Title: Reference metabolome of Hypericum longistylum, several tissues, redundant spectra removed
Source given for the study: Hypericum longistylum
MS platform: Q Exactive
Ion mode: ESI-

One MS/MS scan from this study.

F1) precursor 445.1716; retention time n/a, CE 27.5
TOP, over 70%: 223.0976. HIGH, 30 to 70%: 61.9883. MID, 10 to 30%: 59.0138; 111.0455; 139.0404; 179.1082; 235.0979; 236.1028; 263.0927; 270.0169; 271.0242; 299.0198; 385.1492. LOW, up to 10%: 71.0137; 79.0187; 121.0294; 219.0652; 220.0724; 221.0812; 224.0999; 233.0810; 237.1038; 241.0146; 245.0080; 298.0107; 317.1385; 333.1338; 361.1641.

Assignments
F1 (445.1716): Composition C20H29O11-; not identified further.
Assigned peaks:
- m/z 59.0138 C2H3O2-
- m/z 71.0137 C3H3O2-
- m/z 79.0187 C5H3O-
- m/z 111.0455 C6H7O2-
- m/z 121.0294 C7H5O2-
- m/z 139.0404 C7H7O3-
- m/z 179.1082 C11H15O2-
- m/z 223.0976 C12H15O4-
- m/z 235.0979 C13H15O4-
- m/z 263.0927 C14H15O5- (loss of C6H14O6)
- m/z 317.1385 C18H21O5- (loss of C2H8O6)
- m/z 333.1338 C18H21O6- (loss of C2H8O5)
